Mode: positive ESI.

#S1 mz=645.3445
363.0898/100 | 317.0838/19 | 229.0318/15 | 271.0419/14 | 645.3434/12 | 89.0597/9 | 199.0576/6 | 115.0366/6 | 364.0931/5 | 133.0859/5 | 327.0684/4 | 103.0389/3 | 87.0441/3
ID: Unknown. Observed at 339 s.

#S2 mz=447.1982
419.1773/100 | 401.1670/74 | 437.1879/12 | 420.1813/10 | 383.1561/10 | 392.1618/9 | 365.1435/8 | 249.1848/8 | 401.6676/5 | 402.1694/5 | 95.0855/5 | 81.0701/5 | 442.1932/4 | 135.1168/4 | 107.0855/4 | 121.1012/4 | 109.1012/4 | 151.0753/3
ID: Not annotated. Observed at 348 s.

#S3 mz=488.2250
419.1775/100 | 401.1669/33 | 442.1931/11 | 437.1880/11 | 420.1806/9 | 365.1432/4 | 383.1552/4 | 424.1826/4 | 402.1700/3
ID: Not annotated. Observed at 348 s.

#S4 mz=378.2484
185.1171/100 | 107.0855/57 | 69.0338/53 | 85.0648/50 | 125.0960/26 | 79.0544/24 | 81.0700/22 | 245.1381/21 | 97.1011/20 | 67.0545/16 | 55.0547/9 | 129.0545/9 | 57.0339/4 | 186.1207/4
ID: Likely formula C18H32O7 ([M+NH4]+, ion C18H36NO7+). Observed at 339 s.
Peak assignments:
  55.0547 C4H7+
  57.0339 C3H5O+
  67.0545 C5H7+
  69.0338 C4H5O+
  79.0544 C6H7+
  81.0700 C6H9+
  85.0648 C5H9O+
  97.1011 C7H13+
  107.0855 C8H11+
  125.0960 C8H13O+
  129.0545 C6H9O3+
  185.1171 C10H17O3+ (C8H19NO4 lost)
  245.1381 C12H21O5+ (C6H15NO2 lost)

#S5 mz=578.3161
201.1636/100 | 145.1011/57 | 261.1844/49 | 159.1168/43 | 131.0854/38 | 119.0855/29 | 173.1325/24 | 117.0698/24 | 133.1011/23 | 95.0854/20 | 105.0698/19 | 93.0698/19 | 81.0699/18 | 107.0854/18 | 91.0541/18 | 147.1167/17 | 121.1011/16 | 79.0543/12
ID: Likely formula C27H44O12 ([M+NH4]+, ion C27H48NO12+). Observed at 347 s.
Peak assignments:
  79.0543 C6H7+
  81.0699 C6H9+
  91.0541 C7H7+
  93.0698 C7H9+
  95.0854 C7H11+
  105.0698 C8H9+
  107.0854 C8H11+
  117.0698 C9H9+
  119.0855 C9H11+
  121.1011 C9H13+
  131.0854 C10H11+
  133.1011 C10H13+
  145.1011 C11H13+
  147.1167 C11H15+
  159.1168 C12H15+
  173.1325 C13H17+
  201.1636 C15H21+
  261.1844 C17H25O2+

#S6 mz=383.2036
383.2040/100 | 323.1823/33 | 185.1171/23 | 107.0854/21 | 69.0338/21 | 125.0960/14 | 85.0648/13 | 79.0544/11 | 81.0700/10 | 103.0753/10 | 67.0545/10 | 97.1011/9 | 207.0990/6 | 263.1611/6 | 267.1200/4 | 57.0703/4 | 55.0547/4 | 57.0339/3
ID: Likely formula C18H32O7 ([M+Na]+, ion C18H32NaO7+). Observed at 338 s.
Peak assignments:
  55.0547 C4H7+
  57.0339 C3H5O+
  57.0703 C4H9+
  67.0545 C5H7+
  69.0338 C4H5O+
  79.0544 C6H7+
  81.0700 C6H9+
  85.0648 C5H9O+
  97.1011 C7H13+
  103.0753 C5H11O2+
  107.0854 C8H11+
  125.0960 C8H13O+
  185.1171 C10H17O3+ (C8H15NaO4 lost)
  207.0990 C10H16NaO3+ (C8H16O4 lost)
  263.1611 C14H24NaO3+ (C4H8O4 lost)
  267.1200 C12H20NaO5+ (C6H12O2 lost)
  323.1823 C16H28NaO5+ (C2H4O2 lost)
  383.2040 C18H32NaO7+ (precursor)

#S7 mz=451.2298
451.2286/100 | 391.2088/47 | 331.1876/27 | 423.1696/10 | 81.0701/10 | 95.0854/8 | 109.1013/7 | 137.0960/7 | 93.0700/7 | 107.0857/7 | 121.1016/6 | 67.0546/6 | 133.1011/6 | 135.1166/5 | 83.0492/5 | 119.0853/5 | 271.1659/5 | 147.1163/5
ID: Likely formula C22H36O8 ([M+Na]+, ion C22H36NaO8+). Observed at 349 s.
Peak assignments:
  67.0546 C5H7+
  81.0701 C6H9+
  83.0492 C5H7O+
  93.0700 C7H9+
  95.0854 C7H11+
  107.0857 C8H11+
  109.1013 C8H13+
  119.0853 C9H11+
  121.1016 C9H13+
  133.1011 C10H13+
  135.1166 C10H15+
  137.0960 C9H13O+
  147.1163 C11H15+
  271.1659 C16H24NaO2+ (C6H12O6 lost)
  331.1876 C18H28NaO4+ (C4H8O4 lost)
  391.2088 C20H32NaO6+ (C2H4O2 lost)
  451.2286 C22H36NaO8+ (precursor)
Candidates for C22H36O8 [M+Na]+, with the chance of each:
  CCCCCCC(OC(C)=O)C1CCC2C(OC(C)=O)CCC(OC(C)=O)C2(O)O1 (0.19)
  CC(=O)OCC1OC(O)C(C2CC(C)CCC2C(C)C)C(OC(C)=O)C1OC(C)=O (0.06)
  something else (0.75)

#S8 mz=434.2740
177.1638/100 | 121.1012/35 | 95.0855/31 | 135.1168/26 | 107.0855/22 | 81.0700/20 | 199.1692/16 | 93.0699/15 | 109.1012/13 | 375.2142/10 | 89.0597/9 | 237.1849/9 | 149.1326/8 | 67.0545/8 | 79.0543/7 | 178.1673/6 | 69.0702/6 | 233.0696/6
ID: Likely formula C21H36O8 ([M+NH4]+, ion C21H40NO8+). Class: Carboxylic acids and derivatives. Observed at 353 s.
Peak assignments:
  67.0545 C5H7+
  69.0702 C5H9+
  79.0543 C6H7+
  81.0700 C6H9+
  89.0597 C4H9O2+
  93.0699 C7H9+
  95.0855 C7H11+
  107.0855 C8H11+
  109.1012 C8H13+
  121.1012 C9H13+
  135.1168 C10H15+
  149.1326 C11H17+
  177.1638 C13H21+
  199.1692 C12H23O2+
  237.1849 C15H25O2+ (C6H15NO6 lost)

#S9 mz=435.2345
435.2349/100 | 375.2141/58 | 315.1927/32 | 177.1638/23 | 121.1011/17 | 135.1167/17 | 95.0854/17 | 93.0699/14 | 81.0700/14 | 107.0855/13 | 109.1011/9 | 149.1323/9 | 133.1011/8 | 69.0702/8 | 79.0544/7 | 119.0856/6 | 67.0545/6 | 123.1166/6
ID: Likely formula C22H36O7 ([M+Na]+, ion C22H36NaO7+). Observed at 348 s.
Peak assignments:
  67.0545 C5H7+
  69.0702 C5H9+
  79.0544 C6H7+
  81.0700 C6H9+
  93.0699 C7H9+
  95.0854 C7H11+
  107.0855 C8H11+
  109.1011 C8H13+
  119.0856 C9H11+
  121.1011 C9H13+
  123.1166 C9H15+
  133.1011 C10H13+
  135.1167 C10H15+
  149.1323 C11H17+
  177.1638 C13H21+
  315.1927 C18H28NaO3+ (C4H8O4 lost)
  375.2141 C20H32NaO5+ (C2H4O2 lost)
  435.2349 C22H36NaO7+ (precursor)

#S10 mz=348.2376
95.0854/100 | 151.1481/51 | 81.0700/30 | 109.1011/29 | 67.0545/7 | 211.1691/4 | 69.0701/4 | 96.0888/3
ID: The ion is C17H34NO6+. Observed at 346 s.
Peak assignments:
  67.0545 C5H7+
  69.0701 C5H9+
  81.0700 C6H9+
  95.0854 C7H11+
  109.1011 C8H13+
  151.1481 C11H19+ (C6H15NO6 lost)
  211.1691 C13H23O2+ (C4H11NO4 lost)

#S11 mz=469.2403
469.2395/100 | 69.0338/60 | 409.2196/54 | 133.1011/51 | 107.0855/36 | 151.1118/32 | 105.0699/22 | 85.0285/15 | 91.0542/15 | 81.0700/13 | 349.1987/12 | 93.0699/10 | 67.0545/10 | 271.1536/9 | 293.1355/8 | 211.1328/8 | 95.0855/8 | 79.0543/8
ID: Likely formula C22H38O9 ([M+Na]+, ion C22H38NaO9+). Observed at 351 s.
Peak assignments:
  67.0545 C5H7+
  69.0338 C4H5O+
  79.0543 C6H7+
  81.0700 C6H9+
  85.0285 C4H5O2+
  91.0542 C7H7+
  93.0699 C7H9+
  95.0855 C7H11+
  105.0699 C8H9+
  107.0855 C8H11+
  133.1011 C10H13+
  151.1118 C10H15O+
  211.1328 C12H19O3+
  271.1536 C14H23O5+ (C8H15NaO4 lost)
  293.1355 C14H22NaO5+ (C8H16O4 lost)
  349.1987 C18H30NaO5+ (C4H8O4 lost)
  409.2196 C20H34NaO7+ (C2H4O2 lost)
  469.2395 C22H38NaO9+ (precursor)

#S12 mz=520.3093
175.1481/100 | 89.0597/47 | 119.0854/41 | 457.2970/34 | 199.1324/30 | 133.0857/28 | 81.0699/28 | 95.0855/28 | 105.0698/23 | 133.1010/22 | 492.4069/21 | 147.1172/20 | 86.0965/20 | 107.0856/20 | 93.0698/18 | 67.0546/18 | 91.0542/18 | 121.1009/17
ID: The ion is C23H47NNaO10+. This ion alone may not settle the call. Observed at 344 s.
Peak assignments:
  67.0546 C5H7+
  81.0699 C6H9+
  86.0965 C5H12N+
  89.0597 C4H9O2+
  91.0542 C7H7+
  93.0698 C7H9+
  95.0855 C7H11+
  105.0698 C8H9+
  107.0856 C8H11+
  119.0854 C9H11+
  121.1009 C9H13+
  133.0857 C6H13O3+
  133.1010 C10H13+
  147.1172 C11H15+
  175.1481 C13H19+
  199.1324 C11H19O3+

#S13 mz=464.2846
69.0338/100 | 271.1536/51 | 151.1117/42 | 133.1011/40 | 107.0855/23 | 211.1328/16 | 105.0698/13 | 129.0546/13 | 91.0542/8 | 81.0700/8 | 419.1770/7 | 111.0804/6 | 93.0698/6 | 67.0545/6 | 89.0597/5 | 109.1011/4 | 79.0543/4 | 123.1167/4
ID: Likely formula C22H38O9 ([M+NH4]+, ion C22H42NO9+). Observed at 352 s.
Peak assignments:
  67.0545 C5H7+
  69.0338 C4H5O+
  81.0700 C6H9+
  89.0597 C4H9O2+
  91.0542 C7H7+
  93.0698 C7H9+
  105.0698 C8H9+
  107.0855 C8H11+
  109.1011 C8H13+
  111.0804 C7H11O+
  129.0546 C6H9O3+
  133.1011 C10H13+
  151.1117 C10H15O+
  211.1328 C12H19O3+
  271.1536 C14H23O5+ (C8H19NO4 lost)

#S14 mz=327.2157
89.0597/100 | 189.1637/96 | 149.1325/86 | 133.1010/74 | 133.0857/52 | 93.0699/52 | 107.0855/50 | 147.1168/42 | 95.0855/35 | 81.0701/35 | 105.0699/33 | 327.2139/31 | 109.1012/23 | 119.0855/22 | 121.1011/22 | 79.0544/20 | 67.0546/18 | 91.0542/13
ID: Likely formula C18H30O5 ([M+H]+, ion C18H31O5+). Class: Prenol lipids. Observed at 341 s.
Peak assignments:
  67.0546 C5H7+
  79.0544 C6H7+
  81.0701 C6H9+
  91.0542 C7H7+
  93.0699 C7H9+
  95.0855 C7H11+
  105.0699 C8H9+
  107.0855 C8H11+
  109.1012 C8H13+
  119.0855 C9H11+
  121.1011 C9H13+
  133.1010 C10H13+ (C8H18O5 lost)
  147.1168 C11H15+ (C7H16O5 lost)
  149.1325 C11H17+ (C7H14O5 lost)
  189.1637 C14H21+ (C4H10O5 lost)
  327.2139 C18H31O5+ (precursor)

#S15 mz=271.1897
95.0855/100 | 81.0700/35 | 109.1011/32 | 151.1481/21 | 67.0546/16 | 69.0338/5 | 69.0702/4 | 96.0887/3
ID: Likely formula C15H26O4 ([M+H]+, ion C15H27O4+). Observed at 351 s.
Peak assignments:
  67.0546 C5H7+
  69.0338 C4H5O+
  69.0702 C5H9+
  81.0700 C6H9+ (C9H18O4 lost)
  95.0855 C7H11+ (C8H16O4 lost)
  109.1011 C8H13+ (C7H14O4 lost)
  151.1481 C11H19+ (C4H8O4 lost)

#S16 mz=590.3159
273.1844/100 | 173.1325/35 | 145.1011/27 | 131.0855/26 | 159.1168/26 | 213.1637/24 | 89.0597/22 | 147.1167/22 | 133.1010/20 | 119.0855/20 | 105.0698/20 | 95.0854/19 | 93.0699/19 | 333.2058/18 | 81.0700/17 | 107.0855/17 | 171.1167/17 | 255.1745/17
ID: Likely formula C28H44O12 ([M+NH4]+, ion C28H48NO12+). Observed at 348 s.
Peak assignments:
  81.0700 C6H9+
  89.0597 C4H9O2+
  93.0699 C7H9+
  95.0854 C7H11+
  105.0698 C8H9+
  107.0855 C8H11+
  119.0855 C9H11+
  131.0855 C10H11+
  133.1010 C10H13+
  145.1011 C11H13+
  147.1167 C11H15+
  159.1168 C12H15+
  171.1167 C13H15+
  173.1325 C13H17+
  213.1637 C16H21+
  255.1745 C18H23O+
  273.1844 C18H25O2+
  333.2058 C20H29O4+

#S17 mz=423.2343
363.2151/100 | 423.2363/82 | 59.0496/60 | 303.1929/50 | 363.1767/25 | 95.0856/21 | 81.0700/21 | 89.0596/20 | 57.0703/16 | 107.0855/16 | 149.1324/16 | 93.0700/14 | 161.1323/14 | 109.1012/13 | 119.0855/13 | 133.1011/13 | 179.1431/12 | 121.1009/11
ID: Likely formula C21H36O7 ([M+Na]+, ion C21H36NaO7+). Observed at 350 s.
Peak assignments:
  57.0703 C4H9+
  59.0496 C3H7O+
  81.0700 C6H9+
  89.0596 C4H9O2+
  93.0700 C7H9+
  95.0856 C7H11+
  107.0855 C8H11+
  109.1012 C8H13+
  119.0855 C9H11+
  121.1009 C9H13+
  133.1011 C10H13+
  149.1324 C11H17+
  161.1323 C12H17+
  179.1431 C12H19O+
  303.1929 C17H28NaO3+ (C4H8O4 lost)
  363.1767 C18H28NaO6+ (C3H8O lost)
  363.2151 C19H32NaO5+ (C2H4O2 lost)
  423.2363 C21H36NaO7+ (precursor)

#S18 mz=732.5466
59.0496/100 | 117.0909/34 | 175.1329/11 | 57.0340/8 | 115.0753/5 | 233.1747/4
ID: C36H74O13, seen as [M+NH4]+; assigned to PPG (12), CC(O)COC(C)COC(C)COC(C)COC(C)COC(C)COC(C)COC(C)COC(C)COC(C)COC(C)COC(C)CO. Class: Organooxygen compounds. Observed at 346 s.
Peak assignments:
  57.0340 C3H5O+
  59.0496 C3H7O+
  115.0753 C6H11O2+
  117.0909 C6H13O2+
  175.1329 C9H19O3+
Candidates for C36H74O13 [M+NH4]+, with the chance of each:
  PPG (12), CC(O)COC(C)COC(C)COC(C)COC(C)COC(C)COC(C)COC(C)COC(C)COC(C)COC(C)COC(C)CO (0.95)
  something else (0.05)

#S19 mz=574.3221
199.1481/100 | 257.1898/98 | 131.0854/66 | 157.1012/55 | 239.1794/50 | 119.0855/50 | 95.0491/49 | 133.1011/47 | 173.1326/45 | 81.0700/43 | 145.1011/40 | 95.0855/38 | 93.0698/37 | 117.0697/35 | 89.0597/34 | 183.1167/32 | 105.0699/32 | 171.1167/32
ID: Likely formula C28H44O11 ([M+NH4]+, ion C28H48NO11+). Observed at 341 s.
Peak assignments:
  81.0700 C6H9+
  89.0597 C4H9O2+
  93.0698 C7H9+
  95.0491 C6H7O+
  95.0855 C7H11+
  105.0699 C8H9+
  117.0697 C9H9+
  119.0855 C9H11+
  131.0854 C10H11+
  133.1011 C10H13+
  145.1011 C11H13+
  157.1012 C12H13+
  171.1167 C13H15+
  173.1326 C13H17+
  183.1167 C14H15+
  199.1481 C15H19+
  239.1794 C18H23+
  257.1898 C18H25O+

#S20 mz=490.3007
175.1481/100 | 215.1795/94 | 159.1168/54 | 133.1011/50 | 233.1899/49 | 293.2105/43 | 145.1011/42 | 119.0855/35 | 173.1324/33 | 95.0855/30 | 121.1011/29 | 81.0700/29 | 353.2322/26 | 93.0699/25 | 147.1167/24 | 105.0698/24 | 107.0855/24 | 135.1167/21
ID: Likely formula C24H40O9 ([M+NH4]+, ion C24H44NO9+). Observed at 339 s.
Peak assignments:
  81.0700 C6H9+
  93.0699 C7H9+
  95.0855 C7H11+
  105.0698 C8H9+
  107.0855 C8H11+
  119.0855 C9H11+
  121.1011 C9H13+
  133.1011 C10H13+
  135.1167 C10H15+
  145.1011 C11H13+
  147.1167 C11H15+
  159.1168 C12H15+
  173.1324 C13H17+
  175.1481 C13H19+
  215.1795 C16H23+
  233.1899 C16H25O+
  293.2105 C18H29O3+ (C6H15NO6 lost)
  353.2322 C20H33O5+ (C4H11NO4 lost)

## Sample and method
Sample origin: Homo sapiens
Instrument: Q Exactive
Study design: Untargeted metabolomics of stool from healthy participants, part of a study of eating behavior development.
Clinical group: healthy
Method: C18 RP-UHPLC, Q Exactive, positive mode
Extract: ethanol-water (9:1)
Material: stool
Project: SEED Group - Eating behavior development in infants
